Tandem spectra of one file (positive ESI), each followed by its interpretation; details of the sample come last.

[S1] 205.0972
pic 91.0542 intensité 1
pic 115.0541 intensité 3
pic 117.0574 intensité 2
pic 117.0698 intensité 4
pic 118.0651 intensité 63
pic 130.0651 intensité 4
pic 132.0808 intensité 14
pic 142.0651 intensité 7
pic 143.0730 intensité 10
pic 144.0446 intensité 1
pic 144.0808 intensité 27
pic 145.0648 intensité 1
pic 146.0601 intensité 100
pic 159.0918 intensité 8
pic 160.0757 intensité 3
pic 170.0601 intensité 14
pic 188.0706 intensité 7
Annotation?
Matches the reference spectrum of Tryptophan. Formula C11H12N2O2, ion [M+H]+, structure O=C(O)C(N)Cc1c[nH]c2ccccc12. Class: Organoheterocyclic compounds / Indoles and derivatives. Eluted at 346 s.
Fragment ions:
m/z 91.0542 C7H7+
m/z 115.0541 C9H7+
m/z 117.0698 C9H9+
m/z 118.0651 C8H8N+ (*c1c[nH]c2ccccc12)
m/z 130.0651 C9H8N+ indolylmethyl (quinolinium)
m/z 132.0808 C9H10N+ (*Cc1c[nH]c2ccccc12)
m/z 142.0651 C10H8N+
m/z 143.0730 C10H9N+•
m/z 144.0446 C9H6NO+
m/z 144.0808 C10H10N+
m/z 146.0601 C9H8NO+
m/z 159.0918 C10H11N2+ tryptophan immonium
m/z 160.0757 C10H10NO+
m/z 170.0601 C11H8NO+
m/z 188.0706 C11H10NO2+

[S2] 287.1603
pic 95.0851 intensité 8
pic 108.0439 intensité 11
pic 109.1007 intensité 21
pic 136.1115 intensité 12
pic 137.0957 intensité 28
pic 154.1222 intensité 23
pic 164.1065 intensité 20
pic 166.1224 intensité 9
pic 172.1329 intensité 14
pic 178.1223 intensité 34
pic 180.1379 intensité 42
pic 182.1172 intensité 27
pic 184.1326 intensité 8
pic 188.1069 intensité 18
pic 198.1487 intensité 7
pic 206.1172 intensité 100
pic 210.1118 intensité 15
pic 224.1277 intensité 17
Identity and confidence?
C13H23N2O5+; most likely C13H22N2O5 as [M+H]+. No structure assigned. Class: Carboxylic acids and derivatives. Eluted at 347 s.
Fragment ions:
m/z 95.0851 C7H11+
m/z 108.0439 C6H6NO+
m/z 109.1007 C8H13+
m/z 136.1115 C9H14N+
m/z 137.0957 C9H13O+
m/z 154.1222 C9H16NO+
m/z 164.1065 C10H14NO+
m/z 166.1224 C10H16NO+
m/z 172.1329 C9H18NO2+
m/z 178.1223 C11H16NO+
m/z 180.1379 C11H18NO+
m/z 182.1172 C10H16NO2+
m/z 184.1326 C10H18NO2+
m/z 188.1069 C12H14NO+
m/z 198.1487 C11H20NO2+
m/z 206.1172 C12H16NO2+
m/z 210.1118 C11H16NO3+
m/z 224.1277 C12H18NO3+

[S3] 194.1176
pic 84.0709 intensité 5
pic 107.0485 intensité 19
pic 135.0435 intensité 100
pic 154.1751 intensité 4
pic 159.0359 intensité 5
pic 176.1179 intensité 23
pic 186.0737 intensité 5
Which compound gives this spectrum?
The ion is C11H16NO2+. Eluted at 348 s.
Fragment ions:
m/z 107.0485 C7H7O+
m/z 135.0435 C8H7O2+

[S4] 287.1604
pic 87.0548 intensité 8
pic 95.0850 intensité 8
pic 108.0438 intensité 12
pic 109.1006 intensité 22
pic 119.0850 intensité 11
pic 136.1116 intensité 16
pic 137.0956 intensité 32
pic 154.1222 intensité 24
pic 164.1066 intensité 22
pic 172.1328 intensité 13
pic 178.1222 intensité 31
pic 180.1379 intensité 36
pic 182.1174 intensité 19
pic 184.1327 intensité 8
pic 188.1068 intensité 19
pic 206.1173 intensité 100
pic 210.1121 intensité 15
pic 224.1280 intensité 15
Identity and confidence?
C13H23N2O5+; most likely C13H22N2O5 as [M+H]+. No structure assigned. Class: Carboxylic acids and derivatives. Eluted at 350 s.
Fragment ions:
m/z 87.0548 C3H7N2O+
m/z 95.0850 C7H11+
m/z 108.0438 C6H6NO+
m/z 109.1006 C8H13+
m/z 119.0850 C9H11+
m/z 136.1116 C9H14N+
m/z 137.0956 C9H13O+
m/z 154.1222 C9H16NO+
m/z 164.1066 C10H14NO+
m/z 172.1328 C9H18NO2+
m/z 178.1222 C11H16NO+
m/z 180.1379 C11H18NO+
m/z 182.1174 C10H16NO2+
m/z 184.1327 C10H18NO2+
m/z 188.1068 C12H14NO+
m/z 206.1173 C12H16NO2+
m/z 210.1121 C11H16NO3+
m/z 224.1280 C12H18NO3+

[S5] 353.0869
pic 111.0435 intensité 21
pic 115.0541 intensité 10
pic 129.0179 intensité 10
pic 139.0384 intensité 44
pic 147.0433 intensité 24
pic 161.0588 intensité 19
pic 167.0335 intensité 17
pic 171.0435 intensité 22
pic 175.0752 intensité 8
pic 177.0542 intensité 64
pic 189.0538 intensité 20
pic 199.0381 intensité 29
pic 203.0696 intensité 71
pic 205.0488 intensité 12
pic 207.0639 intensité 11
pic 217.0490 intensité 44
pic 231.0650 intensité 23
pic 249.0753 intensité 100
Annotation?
C16H17O9+; most likely C16H16O9 as [M+H]+. No structure assigned. Eluted at 351 s.
Fragment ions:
m/z 111.0435 C6H7O2+
m/z 115.0541 C9H7+
m/z 129.0179 C5H5O4+
m/z 139.0384 C7H7O3+
m/z 147.0433 C9H7O2+
m/z 161.0588 C10H9O2+
m/z 167.0335 C8H7O4+
m/z 171.0435 C11H7O2+
m/z 175.0752 C11H11O2+
m/z 177.0542 C10H9O3+
m/z 189.0538 C11H9O3+
m/z 199.0381 C12H7O3+
m/z 203.0696 C12H11O3+
m/z 205.0488 C11H9O4+
m/z 207.0639 C11H11O4+
m/z 217.0490 C12H9O4+
m/z 231.0650 C13H11O4+
m/z 249.0753 C13H13O5+

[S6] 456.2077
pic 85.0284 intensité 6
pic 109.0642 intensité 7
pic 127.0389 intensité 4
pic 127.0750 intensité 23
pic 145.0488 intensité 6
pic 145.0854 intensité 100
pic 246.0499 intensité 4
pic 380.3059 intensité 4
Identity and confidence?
C18H34NO12+; most likely C18H30O12 as [M+NH4]+. No structure assigned. Eluted at 352 s.
Fragment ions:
m/z 85.0284 C4H5O2+
m/z 109.0642 C7H9O+
m/z 127.0750 C7H11O2+
m/z 145.0488 C6H9O4+
m/z 145.0854 C7H13O3+

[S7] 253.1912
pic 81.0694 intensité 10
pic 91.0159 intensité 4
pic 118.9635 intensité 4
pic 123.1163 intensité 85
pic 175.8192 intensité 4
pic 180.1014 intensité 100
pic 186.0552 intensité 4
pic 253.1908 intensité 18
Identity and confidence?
C14H25N2O2+; most likely C14H24N2O2 as [M+H]+. No structure assigned. Eluted at 353 s.
Chance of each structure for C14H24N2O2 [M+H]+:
CC1CC(=O)N(C2CC(C)(C)NC(C)(C)C2)C1=O, p=0.34
1-(2,2,6,6-tetramethylpiperidin-4-yl)piperidine-2,6-dione, CC1(C)CC(N2C(=O)CCCC2=O)CC(C)(C)N1, p=0.15
other, p=0.51
Fragment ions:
m/z 81.0694 C6H9+
m/z 123.1163 C9H15+
m/z 180.1014 C10H14NO2+
m/z 253.1908 precursor

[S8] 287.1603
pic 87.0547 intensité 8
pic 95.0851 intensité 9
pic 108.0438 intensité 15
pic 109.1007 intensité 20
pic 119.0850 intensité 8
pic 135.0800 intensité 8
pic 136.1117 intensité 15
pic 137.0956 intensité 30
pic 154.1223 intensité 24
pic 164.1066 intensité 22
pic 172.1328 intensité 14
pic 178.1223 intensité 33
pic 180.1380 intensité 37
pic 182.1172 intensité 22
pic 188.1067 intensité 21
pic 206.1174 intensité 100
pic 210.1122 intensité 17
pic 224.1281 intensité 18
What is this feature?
C13H23N2O5+; most likely C13H22N2O5 as [M+H]+. No structure assigned. Class: Carboxylic acids and derivatives. Eluted at 357 s.
Fragment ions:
m/z 87.0547 C3H7N2O+
m/z 95.0851 C7H11+
m/z 108.0438 C6H6NO+
m/z 109.1007 C8H13+
m/z 119.0850 C9H11+
m/z 135.0800 C9H11O+
m/z 136.1117 C9H14N+
m/z 137.0956 C9H13O+
m/z 154.1223 C9H16NO+
m/z 164.1066 C10H14NO+
m/z 172.1328 C9H18NO2+
m/z 178.1223 C11H16NO+
m/z 180.1380 C11H18NO+
m/z 182.1172 C10H16NO2+
m/z 188.1067 C12H14NO+
m/z 206.1174 C12H16NO2+
m/z 210.1122 C11H16NO3+
m/z 224.1281 C12H18NO3+

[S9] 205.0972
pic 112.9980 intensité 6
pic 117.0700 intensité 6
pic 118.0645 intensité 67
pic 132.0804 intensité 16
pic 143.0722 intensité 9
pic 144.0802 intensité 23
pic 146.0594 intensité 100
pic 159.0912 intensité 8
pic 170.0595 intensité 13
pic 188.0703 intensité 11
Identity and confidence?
[M+H]+ of Tryptophan (C11H12N2O2); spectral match. NC(Cc1c[nH]c2ccccc12)C(=O)O. Eluted at 358 s.
Fragment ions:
m/z 118.0645 C8H8N+ (*c1c[nH]c2ccccc12)
m/z 132.0804 C9H10N+ (*Cc1c[nH]c2ccccc12)
m/z 144.0802 C10H10N+
m/z 146.0594 C9H8NO+
m/z 159.0912 C10H11N2+ tryptophan immonium
m/z 170.0595 C11H8NO+
m/z 188.0703 C11H10NO2+

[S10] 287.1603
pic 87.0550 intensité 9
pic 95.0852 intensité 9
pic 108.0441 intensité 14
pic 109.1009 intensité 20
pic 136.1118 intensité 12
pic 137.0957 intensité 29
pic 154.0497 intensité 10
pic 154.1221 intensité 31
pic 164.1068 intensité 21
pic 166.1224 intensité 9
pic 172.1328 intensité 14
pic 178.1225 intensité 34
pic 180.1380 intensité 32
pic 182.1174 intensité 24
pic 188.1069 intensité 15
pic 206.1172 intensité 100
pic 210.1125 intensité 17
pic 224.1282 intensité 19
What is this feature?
C13H23N2O5+; most likely C13H22N2O5 as [M+H]+. No structure assigned. Eluted at 363 s.
Fragment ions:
m/z 87.0550 C3H7N2O+
m/z 95.0852 C7H11+
m/z 108.0441 C6H6NO+
m/z 109.1009 C8H13+
m/z 136.1118 C9H14N+
m/z 137.0957 C9H13O+
m/z 154.0497 C7H8NO3+
m/z 154.1221 C9H16NO+
m/z 164.1068 C10H14NO+
m/z 166.1224 C10H16NO+
m/z 172.1328 C9H18NO2+
m/z 178.1225 C11H16NO+
m/z 180.1380 C11H18NO+
m/z 182.1174 C10H16NO2+
m/z 188.1069 C12H14NO+
m/z 206.1172 C12H16NO2+
m/z 210.1125 C11H16NO3+
m/z 224.1282 C12H18NO3+

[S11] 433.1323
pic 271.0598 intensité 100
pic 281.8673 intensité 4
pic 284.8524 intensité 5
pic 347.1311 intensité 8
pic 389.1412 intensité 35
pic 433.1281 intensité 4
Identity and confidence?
No confident match or formula. Eluted at 412 s.

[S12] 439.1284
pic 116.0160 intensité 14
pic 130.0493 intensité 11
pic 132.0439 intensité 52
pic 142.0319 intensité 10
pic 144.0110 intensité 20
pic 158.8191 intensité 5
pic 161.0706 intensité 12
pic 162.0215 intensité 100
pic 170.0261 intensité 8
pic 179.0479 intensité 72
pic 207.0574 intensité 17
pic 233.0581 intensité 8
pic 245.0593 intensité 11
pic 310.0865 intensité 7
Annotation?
C18H23N4O7S+; most likely C18H22N4O7S as [M+H]+. No structure assigned. Class: Carboxylic acids and derivatives. Eluted at 417 s.
Fragment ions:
m/z 116.0160 C4H6NOS+
m/z 130.0493 C5H8NO3+
m/z 132.0439 C8H6NO+
m/z 142.0319 C6H8NOS+
m/z 144.0110 C5H6NO2S+
m/z 161.0706 C9H9N2O+
m/z 162.0215 C5H8NO3S+
m/z 170.0261 C7H8NO2S+
m/z 207.0574 C10H11N2OS+

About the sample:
Sample origin: Sorghum bicolor
Mass spectrometer: Orbitrap Fusion
Preparation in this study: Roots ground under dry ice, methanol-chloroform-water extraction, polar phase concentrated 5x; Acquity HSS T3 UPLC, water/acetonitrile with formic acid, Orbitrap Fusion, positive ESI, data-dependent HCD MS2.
Sample metadata: method: HSS T3 reversed-phase LC, positive ESI, Orbitrap Fusion; strain: accession PI29; material: root
Data set: Sorghum Root Metabolomics
